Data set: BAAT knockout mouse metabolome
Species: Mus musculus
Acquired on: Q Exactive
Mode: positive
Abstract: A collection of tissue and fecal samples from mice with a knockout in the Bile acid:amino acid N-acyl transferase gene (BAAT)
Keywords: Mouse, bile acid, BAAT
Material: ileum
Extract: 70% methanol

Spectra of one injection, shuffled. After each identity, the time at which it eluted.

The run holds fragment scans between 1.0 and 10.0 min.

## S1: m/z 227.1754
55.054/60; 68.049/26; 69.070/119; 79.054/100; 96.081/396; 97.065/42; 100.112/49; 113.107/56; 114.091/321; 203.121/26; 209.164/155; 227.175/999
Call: The ion is C12H23N2O2+. Estimated probability 0.99. tR 3.1 min.
Peak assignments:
55.054 = C4H7+
68.049 = C4H6N+
69.070 = C5H9+
79.054 = C6H7+
96.081 = C6H10N+
97.065 = C6H9O+
100.112 = C6H14N+
113.107 = C6H13N2+
114.091 = C6H12NO+
209.164 = C12H21N2O+ (H2O lost)
227.175 = precursor

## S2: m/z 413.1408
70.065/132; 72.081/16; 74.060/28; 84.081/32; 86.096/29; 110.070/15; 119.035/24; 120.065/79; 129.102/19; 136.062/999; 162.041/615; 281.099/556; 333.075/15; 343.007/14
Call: Formula C15H20N6O8, ion [M+H]+. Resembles N6-Threonylcarbamoyladenosine (CC(O)C(NC(=O)Nc1ncnc2c1ncn2C1OC(CO)C(O)C1O)C(=O)O) but not peak for peak; possibly an isomer. tR 3.3 min.
Peak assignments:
74.060 = C3H8NO+
119.035 = C5H3N4+
120.065 = C4H10NO3+
136.062 = C5H6N5+
162.041 = C6H4N5O+
281.099 = C10H13N6O4+

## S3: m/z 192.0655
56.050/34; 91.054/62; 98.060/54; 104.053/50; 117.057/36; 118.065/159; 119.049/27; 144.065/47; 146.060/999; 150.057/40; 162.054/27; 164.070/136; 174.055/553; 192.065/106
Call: The ion is C10H10NO3+. Estimated probability 1.00. tR 3.1 min.
Peak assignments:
91.054 = C7H7+
118.065 = C8H8N+ (C2H2O3 lost)
146.060 = C9H8NO+ (CH2O2 lost)
164.070 = C9H10NO2+ (CO lost)
174.055 = C10H8NO2+ (H2O lost)
192.065 = precursor

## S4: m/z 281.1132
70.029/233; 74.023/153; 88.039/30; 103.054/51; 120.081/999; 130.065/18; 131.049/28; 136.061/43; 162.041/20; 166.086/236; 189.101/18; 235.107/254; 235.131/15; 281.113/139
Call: C13H16N2O5, [M+H]+: Asp-Phe or an isomer (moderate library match). NC(CC(=O)O)C(=O)NC(Cc1ccccc1)C(=O)O. tR 3.2 min.
Peak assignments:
70.029 = C3H4NO+
88.039 = C3H6NO2+
103.054 = C8H7+
120.081 = C8H10N+
130.065 = C9H8N+
131.049 = C9H7O+
166.086 = C9H12NO2+
235.107 = C12H15N2O3+ (CH2O2 lost)
281.113 = precursor

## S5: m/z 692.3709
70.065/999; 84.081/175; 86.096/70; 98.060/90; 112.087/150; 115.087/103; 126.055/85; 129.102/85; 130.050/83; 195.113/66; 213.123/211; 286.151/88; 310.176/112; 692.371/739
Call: Ion C31H50N9O9+, likely [M+H]+ of C31H49N9O9; structure open. Estimated probability 0.92. tR 3.3 min.
Peak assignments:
70.065 = C4H8N+
84.081 = C5H10N+
86.096 = C5H12N+
98.060 = C5H8NO+
112.087 = C5H10N3+
115.087 = C5H11N2O+
126.055 = C6H8NO2+
129.102 = C6H13N2O+
130.050 = C5H8NO3+
195.113 = C10H15N2O2+
213.123 = C10H17N2O3+
310.176 = C15H24N3O4+
692.371 = precursor

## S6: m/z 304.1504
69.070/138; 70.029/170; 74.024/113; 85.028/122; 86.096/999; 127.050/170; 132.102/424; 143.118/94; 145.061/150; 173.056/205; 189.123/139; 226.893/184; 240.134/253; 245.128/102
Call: Ion C12H22N3O6+, likely [M+H]+ of C12H21N3O6; structure open. Estimated probability 0.93. tR 3.0 min.
Peak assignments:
69.070 = C5H9+
70.029 = C3H4NO+
74.024 = C2H4NO2+
85.028 = C4H5O2+
86.096 = C5H12N+
127.050 = C5H7N2O2+
132.102 = C6H14NO2+
143.118 = C7H15N2O+
145.061 = C5H9N2O3+
173.056 = C6H9N2O4+
189.123 = C8H17N2O3+
240.134 = C11H18N3O3+ (CH2O2 + H2O lost)
Candidates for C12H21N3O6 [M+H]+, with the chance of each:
Asp-Gly-Leu, CC(C)CC(NC(=O)CNC(=O)C(N)CC(=O)O)C(=O)O (0.16)
Asp-Gly-Ile, CCC(C)C(NC(=O)CNC(=O)C(N)CC(=O)O)C(=O)O (0.09)
none of these (0.75)

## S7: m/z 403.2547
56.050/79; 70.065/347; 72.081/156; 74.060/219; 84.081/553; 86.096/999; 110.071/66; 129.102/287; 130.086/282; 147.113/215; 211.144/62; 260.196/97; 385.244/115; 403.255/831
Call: Ion C18H35N4O6+, likely [M+H]+ of C18H34N4O6; structure open. Class: Polypeptides. Estimated probability 0.88. tR 3.1 min.
Peak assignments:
56.050 = C3H6N+
70.065 = C4H8N+
72.081 = C4H10N+
74.060 = C3H8NO+
84.081 = C5H10N+
86.096 = C5H12N+
110.071 = C5H8N3+
129.102 = C6H13N2O+
130.086 = C6H12NO2+
147.113 = C6H15N2O2+
211.144 = C11H19N2O2+
260.196 = C12H26N3O3+
385.244 = C18H33N4O5+ (H2O lost)
403.255 = precursor

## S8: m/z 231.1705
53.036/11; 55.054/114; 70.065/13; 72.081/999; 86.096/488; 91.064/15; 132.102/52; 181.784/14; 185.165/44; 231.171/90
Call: [M+H]+ of ValylIsoleucine (C11H22N2O3); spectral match. C(C)(CC)C(NC(=O)C(N)C(C)C)C(=O)O A positional isomer or stereoisomer could give the same spectrum. tR 3.1 min.
Peak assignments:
55.054 = C4H7+
70.065 = C4H8N+
72.081 = C4H10N+
86.096 = C5H12N+
132.102 = C6H14NO2+ (C5H9NO lost)
185.165 = C10H21N2O+ (CH2O2 lost)
231.171 = precursor

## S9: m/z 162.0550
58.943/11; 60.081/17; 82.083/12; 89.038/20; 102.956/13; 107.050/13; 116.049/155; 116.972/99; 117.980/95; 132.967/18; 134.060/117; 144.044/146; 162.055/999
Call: Ion C9H8NO2+, likely [M+H]+ of C9H7NO2; structure open. Estimated probability 0.94. tR 3.4 min.
Peak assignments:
89.038 = C7H5+ (C2H3NO2 lost)
107.050 = C7H7O+ (C2HNO lost)
116.049 = C8H6N+ (CH2O2 lost)
134.060 = C8H8NO+ (CO lost)
144.044 = C9H6NO+ (H2O lost)
162.055 = precursor
Candidates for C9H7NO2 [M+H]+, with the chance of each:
Quinoline-4,8-diol, Oc1ccnc2c(O)cccc12 (0.06)
quinoline-2,6-diol, Oc1ccc2nc(O)ccc2c1 (0.05)
1,5-isoquinolinediol, O=c1[nH]ccc2c(O)cccc12 (0.04)
4,6-Dihydroxyquinoline, O=c1cc[nH]c2ccc(O)cc12 (0.04)
none of these (0.81)

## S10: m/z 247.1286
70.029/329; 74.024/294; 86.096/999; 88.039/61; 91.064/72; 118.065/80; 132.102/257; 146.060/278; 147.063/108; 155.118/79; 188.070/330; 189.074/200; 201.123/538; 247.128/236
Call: Ion C10H19N2O5+, likely [M+H]+ of C10H18N2O5; structure open. Estimated probability 0.94. tR 2.8 min.
Peak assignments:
70.029 = C3H4NO+
74.024 = C2H4NO2+
86.096 = C5H12N+
88.039 = C3H6NO2+
118.065 = C8H8N+
132.102 = C6H14NO2+
146.060 = C9H8NO+
155.118 = C8H15N2O+ (C2H4O4 lost)
201.123 = C9H17N2O3+ (CH2O2 lost)
247.128 = precursor
Candidates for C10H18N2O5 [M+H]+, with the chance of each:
beta-Aspartylleucine, CC(C)CC(NC(=O)CC(N)C(=O)O)C(=O)O (0.43)
Asp-Ile, CCC(C)C(NC(=O)C(N)CC(=O)O)C(=O)O (0.03)
none of these (0.54)

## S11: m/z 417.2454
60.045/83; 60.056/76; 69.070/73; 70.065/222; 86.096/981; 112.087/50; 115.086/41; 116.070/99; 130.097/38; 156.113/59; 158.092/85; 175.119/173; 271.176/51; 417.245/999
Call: Ion C17H33N6O6+, likely [M+H]+ of C17H32N6O6; structure open. Estimated probability 1.00. tR 3.0 min.
Peak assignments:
60.045 = C2H6NO+
69.070 = C5H9+
70.065 = C4H8N+
86.096 = C5H12N+
112.087 = C5H10N3+
115.086 = C5H11N2O+
116.070 = C5H10NO2+
156.113 = C7H14N3O+
158.092 = C6H12N3O2+
175.119 = C6H15N4O2+
271.176 = C12H23N4O3+
417.245 = precursor

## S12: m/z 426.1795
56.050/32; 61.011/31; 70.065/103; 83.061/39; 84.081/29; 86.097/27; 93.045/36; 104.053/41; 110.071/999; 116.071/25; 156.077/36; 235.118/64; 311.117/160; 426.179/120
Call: Ion C18H28N5O5S+, likely [M+H]+ of C18H27N5O5S; structure open. Estimated probability 0.99. tR 3.4 min.
Peak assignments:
70.065 = C4H8N+
104.053 = C4H10NS+
110.071 = C5H8N3+
235.118 = C11H15N4O2+
311.117 = C13H19N4O3S+
426.179 = precursor
Candidates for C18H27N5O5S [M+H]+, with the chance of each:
CSCCC(NC(C)=O)C(=O)NC(Cc1cnc[nH]1)C(=O)N1CCCC1C(=O)O (in silico) (0.22)
none of these (0.78)

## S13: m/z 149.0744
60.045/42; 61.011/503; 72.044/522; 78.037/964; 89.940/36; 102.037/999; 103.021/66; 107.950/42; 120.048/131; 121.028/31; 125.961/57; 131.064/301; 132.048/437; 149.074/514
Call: The ion is C5H13N2OS+. Estimated probability 1.00. tR 3.5 min.
Peak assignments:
60.045 = C2H6NO+ (C3H7NS lost)
61.011 = C2H5S+ (C3H8N2O lost)
72.044 = C3H6NO+ (C2H7NS lost)
78.037 = C2H8NS+ (C3H5NO lost)
102.037 = C4H8NS+ (CH5NO lost)
103.021 = C4H7OS+ (CH6N2 lost)
120.048 = C4H10NOS+ (CH3N lost)
131.064 = C5H11N2S+ (H2O lost)
132.048 = C5H10NOS+ (NH3 lost)
149.074 = precursor

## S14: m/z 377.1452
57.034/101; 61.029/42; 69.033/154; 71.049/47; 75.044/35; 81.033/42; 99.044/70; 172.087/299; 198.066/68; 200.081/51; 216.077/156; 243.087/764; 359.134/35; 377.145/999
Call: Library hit: Riboflavin; C17H20N4O6; [M+H]+; Cc1cc2nc3c(=O)[nH]c(=O)nc-3n(CC(O)C(O)C(O)CO)c2cc1C. tR 3.7 min.
Peak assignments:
57.034 = C3H5O+
61.029 = C2H5O2+
69.033 = C4H5O+
71.049 = C4H7O+
75.044 = C3H7O2+
81.033 = C5H5O+
99.044 = C5H7O2+
172.087 = C10H10N3+
198.066 = C11H8N3O+
200.081 = C11H10N3O+
216.077 = C11H10N3O2+
243.087 = C12H11N4O2+
359.134 = C17H19N4O5+ (H2O lost)
377.145 = precursor

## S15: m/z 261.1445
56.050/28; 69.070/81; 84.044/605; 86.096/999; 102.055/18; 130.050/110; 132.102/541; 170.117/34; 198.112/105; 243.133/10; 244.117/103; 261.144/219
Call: gamma-Glutamylleucine, C11H20N2O5, [M+H]+, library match (level 2). SMILES CC(C)CC(NC(=O)CCC(N)C(=O)O)C(=O)O A positional isomer or stereoisomer could give the same spectrum. tR 3.1 min.
Peak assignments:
56.050 = C3H6N+
84.044 = C4H6NO+
86.096 = C5H12N+
102.055 = C4H8NO2+
130.050 = C5H8NO3+
132.102 = C6H14NO2+
170.117 = C9H16NO2+ (C2H5NO3 lost)
198.112 = C10H16NO3+ (CH5NO2 lost)
243.133 = C11H19N2O4+ (H2O lost)
244.117 = C11H18NO5+ (NH3 lost)
261.144 = precursor

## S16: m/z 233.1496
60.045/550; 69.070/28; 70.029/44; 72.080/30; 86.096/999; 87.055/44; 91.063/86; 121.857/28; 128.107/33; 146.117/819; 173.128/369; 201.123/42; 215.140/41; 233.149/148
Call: Ion C10H21N2O4+, likely [M+H]+ of C10H20N2O4; structure open. Estimated probability 0.99. tR 3.7 min.
Peak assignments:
60.045 = C2H6NO+
70.029 = C3H4NO+
86.096 = C5H12N+
87.055 = C3H7N2O+
146.117 = C7H16NO2+ (C3H5NO2 lost)
173.128 = C8H17N2O2+ (C2H4O2 lost)
201.123 = C9H17N2O3+ (CH4O lost)
233.149 = precursor
Candidates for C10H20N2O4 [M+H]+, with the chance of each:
CCC(C)C(NC(=O)C(N)CO)C(=O)OC (in silico) (0.12)
none of these (0.88)

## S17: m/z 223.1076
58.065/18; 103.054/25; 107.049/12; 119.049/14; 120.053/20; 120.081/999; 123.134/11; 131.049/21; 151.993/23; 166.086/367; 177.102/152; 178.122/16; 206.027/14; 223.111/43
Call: Glycyl-L-phenylalanine, C11H14N2O3, [M+H]+, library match (level 2). SMILES NCC(=O)NC(Cc1ccccc1)C(=O)O. tR 3.0 min.
Peak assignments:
58.065 = C3H8N+
103.054 = C8H7+
119.049 = C8H7O+
120.081 = C8H10N+ phenylalanine immonium
131.049 = C9H7O+ (C2H8N2O2 lost)
166.086 = C9H12NO2+ (C2H3NO lost)
177.102 = C10H13N2O+ (CH2O2 lost)

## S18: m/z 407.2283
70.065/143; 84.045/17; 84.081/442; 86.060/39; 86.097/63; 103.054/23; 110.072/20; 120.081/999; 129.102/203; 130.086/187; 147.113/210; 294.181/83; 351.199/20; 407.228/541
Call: Ion C20H31N4O5+, likely [M+H]+ of C20H30N4O5; structure open. Estimated probability 1.00. tR 3.5 min.
Peak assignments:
70.065 = C4H8N+
84.081 = C5H10N+
86.097 = C5H12N+
120.081 = C8H10N+
129.102 = C6H13N2O+
130.086 = C6H12NO2+
147.113 = C6H15N2O2+
294.181 = C15H24N3O3+
407.228 = precursor
Candidates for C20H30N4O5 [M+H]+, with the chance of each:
CC(=O)NC(C)C(=O)NC(Cc1ccccc1)C(=O)NC(CCCCN)C(=O)O (in silico) (0.22)
none of these (0.78)

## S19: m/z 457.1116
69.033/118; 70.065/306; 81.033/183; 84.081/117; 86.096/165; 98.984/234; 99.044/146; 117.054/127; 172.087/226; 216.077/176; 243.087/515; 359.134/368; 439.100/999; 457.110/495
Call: Level 3: C17H21N4O9P | [M+H]+ | flavin mononucleotide or isomer | Cc1cc2nc3c(=O)[nH]c(=O)nc-3n(CC(O)C(O)C(O)COP(=O)(O)O)c2cc1C. tR 3.6 min.
Peak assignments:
69.033 = C4H5O+
70.065 = C4H8N+
81.033 = C5H5O+
84.081 = C5H10N+
98.984 = H4O4P+
99.044 = C5H7O2+
117.054 = C5H9O3+
172.087 = C10H10N3+
216.077 = C11H10N3O2+
243.087 = C12H11N4O2+
359.134 = C17H19N4O5+ (H3PO4 lost)
439.100 = C17H20N4O8P+ (H2O lost)
457.110 = precursor

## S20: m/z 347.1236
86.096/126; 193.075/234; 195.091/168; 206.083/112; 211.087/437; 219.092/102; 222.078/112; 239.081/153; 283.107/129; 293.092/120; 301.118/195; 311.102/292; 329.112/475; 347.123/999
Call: Ion C17H19N2O6+, likely [M+H]+ of C17H18N2O6; structure open. Estimated probability 0.90. tR 3.6 min.
Peak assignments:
86.096 = C5H12N+
193.075 = C13H9N2+
195.091 = C13H11N2+
206.083 = C14H10N2+•
211.087 = C13H11N2O+
219.092 = C15H11N2+
222.078 = C14H10N2O+•
239.081 = C14H11N2O2+
283.107 = C16H15N2O3+ (CH2O2 + H2O lost)
293.092 = C17H13N2O3+ (3 H2O lost)
301.118 = C16H17N2O4+ (CH2O2 lost)
311.102 = C17H15N2O4+ (2 H2O lost)
329.112 = C17H17N2O5+ (H2O lost)
347.123 = precursor
Candidates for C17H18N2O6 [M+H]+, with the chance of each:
O=C(O)c1cc2c([nH]c3ccccc32)c(C(O)CC(O)C(O)CO)n1 (in silico) (0.18)
none of these (0.82)

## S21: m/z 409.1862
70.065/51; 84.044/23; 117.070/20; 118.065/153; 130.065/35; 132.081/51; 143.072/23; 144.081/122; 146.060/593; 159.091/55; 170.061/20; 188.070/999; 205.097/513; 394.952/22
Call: The ion is C22H25N4O4+. Estimated probability 1.00. tR 2.9 min.
Peak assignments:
70.065 = C4H8N+
118.065 = C8H8N+
132.081 = C9H10N+
144.081 = C10H10N+
146.060 = C9H8NO+
159.091 = C10H11N2+
188.070 = C11H10NO2+
205.097 = C11H13N2O2+

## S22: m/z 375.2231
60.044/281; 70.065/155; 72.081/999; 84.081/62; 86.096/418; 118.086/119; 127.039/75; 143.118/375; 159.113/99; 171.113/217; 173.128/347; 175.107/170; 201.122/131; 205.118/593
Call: Ion C16H31N4O6+, likely [M+H]+ of C16H30N4O6; structure open. Estimated probability 0.99. tR 3.4 min.
Peak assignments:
60.044 = C2H6NO+
70.065 = C4H8N+
72.081 = C4H10N+
84.081 = C5H10N+
86.096 = C5H12N+
118.086 = C5H12NO2+
127.039 = C6H7O3+
143.118 = C7H15N2O+
159.113 = C7H15N2O2+
171.113 = C8H15N2O2+
173.128 = C8H17N2O2+
175.107 = C7H15N2O3+
201.122 = C9H17N2O3+
205.118 = C8H17N2O4+

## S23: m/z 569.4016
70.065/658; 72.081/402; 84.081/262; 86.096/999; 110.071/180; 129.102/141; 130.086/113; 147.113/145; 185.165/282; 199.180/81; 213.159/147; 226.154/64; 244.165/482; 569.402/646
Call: Ion C28H53N6O6+, likely [M+H]+ of C28H52N6O6; structure open. Estimated probability 0.99. tR 3.7 min.
Peak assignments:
70.065 = C4H8N+
72.081 = C4H10N+
84.081 = C5H10N+
86.096 = C5H12N+
110.071 = C5H8N3+
129.102 = C6H13N2O+
130.086 = C6H12NO2+
147.113 = C6H15N2O2+
185.165 = C10H21N2O+
199.180 = C11H23N2O+
213.159 = C11H21N2O2+
226.154 = C11H20N3O2+
244.165 = C11H22N3O3+
569.402 = precursor

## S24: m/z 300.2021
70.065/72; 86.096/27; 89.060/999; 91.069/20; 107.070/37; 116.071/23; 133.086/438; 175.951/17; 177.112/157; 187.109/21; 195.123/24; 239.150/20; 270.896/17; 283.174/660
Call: Hexaethylene glycol, OCCOCCOCCOCCOCCOCCO; C12H26O7, [M+NH4]+. No standard was run. Estimated probability 0.94. tR 3.5 min.
Peak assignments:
89.060 = C4H9O2+
133.086 = C6H13O3+
283.174 = C12H27O7+ (NH3 lost)
Candidates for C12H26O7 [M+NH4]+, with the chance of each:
Hexaethylene glycol, OCCOCCOCCOCCOCCOCCO (0.94)
none of these (0.06)

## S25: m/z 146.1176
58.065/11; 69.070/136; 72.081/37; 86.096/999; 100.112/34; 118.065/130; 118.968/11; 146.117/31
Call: The ion is C7H16NO2+. Estimated probability 1.00. tR 3.0 min.
Peak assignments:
69.070 = C5H9+ (C2H7NO2 lost)
86.096 = C5H12N+ (C2H4O2 lost)
146.117 = precursor

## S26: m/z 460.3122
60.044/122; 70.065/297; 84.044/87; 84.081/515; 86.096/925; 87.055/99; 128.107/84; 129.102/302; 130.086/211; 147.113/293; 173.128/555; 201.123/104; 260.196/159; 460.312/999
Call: Ion C21H42N5O6+, likely [M+H]+ of C21H41N5O6; structure open. Class: Polypeptides. Estimated probability 0.98. tR 3.3 min.
Peak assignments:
60.044 = C2H6NO+
70.065 = C4H8N+
84.044 = C4H6NO+
84.081 = C5H10N+
86.096 = C5H12N+
87.055 = C3H7N2O+
128.107 = C7H14NO+
129.102 = C6H13N2O+
130.086 = C6H12NO2+
147.113 = C6H15N2O2+
173.128 = C8H17N2O2+
201.123 = C9H17N2O3+
260.196 = C12H26N3O3+
460.312 = precursor

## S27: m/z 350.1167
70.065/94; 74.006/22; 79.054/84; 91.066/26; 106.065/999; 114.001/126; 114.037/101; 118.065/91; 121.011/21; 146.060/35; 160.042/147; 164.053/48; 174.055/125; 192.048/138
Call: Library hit: Ampicillin; C16H19N3O4S; [M+H]+; CC1(C)SC2C(NC(=O)C(N)c3ccccc3)C(=O)N2C1C(=O)O. tR 3.7 min.
Peak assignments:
70.065 = C4H8N+
74.006 = C2H4NS+
79.054 = C6H7+
106.065 = C7H8N+
114.001 = C4H4NOS+
114.037 = C5H8NS+
118.065 = C8H8N+
121.011 = C7H5S+
146.060 = C9H8NO+
160.042 = C6H10NO2S+
164.053 = C9H10NS+
174.055 = C10H8NO2+
192.048 = C10H10NOS+

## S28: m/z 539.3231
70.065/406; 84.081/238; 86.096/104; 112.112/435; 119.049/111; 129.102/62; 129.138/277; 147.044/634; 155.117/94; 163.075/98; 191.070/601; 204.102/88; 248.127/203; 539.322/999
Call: Ion C30H43N4O5+, likely [M+H]+ of C30H42N4O5; structure open. Estimated probability 0.94. tR 3.7 min.
Peak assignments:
70.065 = C4H8N+
84.081 = C5H10N+
86.096 = C5H12N+
112.112 = C7H14N+
119.049 = C8H7O+
129.102 = C6H13N2O+
129.138 = C7H17N2+
147.044 = C9H7O2+
155.117 = C8H15N2O+
163.075 = C10H11O2+
191.070 = C11H11O3+
204.102 = C12H14NO2+
248.127 = C14H18NO3+
539.322 = precursor

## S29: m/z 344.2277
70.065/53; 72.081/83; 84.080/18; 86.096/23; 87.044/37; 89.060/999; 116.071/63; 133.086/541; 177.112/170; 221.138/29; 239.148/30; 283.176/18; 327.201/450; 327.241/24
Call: heptaethylene glycol, OCCOCCOCCOCCOCCOCCOCCO; C14H30O8, [M+NH4]+. No standard was run. Estimated probability 0.95. tR 3.7 min.
Peak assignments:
89.060 = C4H9O2+
133.086 = C6H13O3+
177.112 = C8H17O4+
327.201 = C14H31O8+ (NH3 lost)
Candidates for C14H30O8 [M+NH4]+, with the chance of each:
heptaethylene glycol, OCCOCCOCCOCCOCCOCCOCCO (0.95)
none of these (0.05)

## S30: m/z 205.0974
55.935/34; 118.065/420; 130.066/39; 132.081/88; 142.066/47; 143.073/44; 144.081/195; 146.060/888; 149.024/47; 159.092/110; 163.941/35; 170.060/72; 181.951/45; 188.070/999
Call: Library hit: Tryptophan; C11H12N2O2; [M+H]+; NC(Cc1c[nH]c2ccccc12)C(=O)O. tR 3.1 min.
Peak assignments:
118.065 = C8H8N+ (C3H5NO2 lost)
130.066 = C9H8N+ indolylmethyl (quinolinium)
132.081 = C9H10N+ (C2H3NO2 lost)
142.066 = C10H8N+ (CH5NO2 lost)
144.081 = C10H10N+ (CH3NO2 lost)
146.060 = C9H8NO+ (C2H5NO lost)
159.092 = C10H11N2+ tryptophan immonium
170.060 = C11H8NO+ (H2O + NH3 lost)
188.070 = C11H10NO2+ (NH3 lost)

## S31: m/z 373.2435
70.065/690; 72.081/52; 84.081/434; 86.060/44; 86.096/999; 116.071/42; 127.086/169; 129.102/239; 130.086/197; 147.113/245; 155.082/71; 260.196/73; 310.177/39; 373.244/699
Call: Ion C17H33N4O5+, likely [M+H]+ of C17H32N4O5; structure open. Estimated probability 0.95. tR 3.2 min.
Peak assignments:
70.065 = C4H8N+
72.081 = C4H10N+
84.081 = C5H10N+
86.060 = C4H8NO+
86.096 = C5H12N+
116.071 = C5H10NO2+
127.086 = C6H11N2O+
129.102 = C6H13N2O+
130.086 = C6H12NO2+
147.113 = C6H15N2O2+
155.082 = C7H11N2O2+
260.196 = C12H26N3O3+
373.244 = precursor

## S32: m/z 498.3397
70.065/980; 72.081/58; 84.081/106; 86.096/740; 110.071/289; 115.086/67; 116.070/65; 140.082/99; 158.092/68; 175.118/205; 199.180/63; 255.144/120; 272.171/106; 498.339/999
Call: Ion C23H44N7O5+, likely [M+H]+ of C23H43N7O5; structure open. Estimated probability 0.97. tR 3.2 min.
Peak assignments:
70.065 = C4H8N+
72.081 = C4H10N+
84.081 = C5H10N+
86.096 = C5H12N+
110.071 = C5H8N3+
115.086 = C5H11N2O+
116.070 = C5H10NO2+
140.082 = C6H10N3O+
158.092 = C6H12N3O2+
175.118 = C6H15N4O2+
199.180 = C11H23N2O+
255.144 = C9H17N7O2+•
272.171 = C11H22N5O3+
498.339 = precursor
Candidates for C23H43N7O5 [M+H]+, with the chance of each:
CCC(C)C(N)C(=O)NC(C(=O)N1CCCC1C(=O)NC(CCCNC(=N)N)C(=O)O)C(C)CC (in silico) (0.06)
CCC(C)C(NC(=O)C(N)CC(C)C)C(=O)N1CCCC1C(=O)NC(CCCNC(=N)N)C(=O)O (in silico) (0.04)
CCC(C)C(N)C(=O)NC(CC(C)C)C(=O)N1CCCC1C(=O)NC(CCCNC(=N)N)C(=O)O (in silico) (0.04)
none of these (0.86)
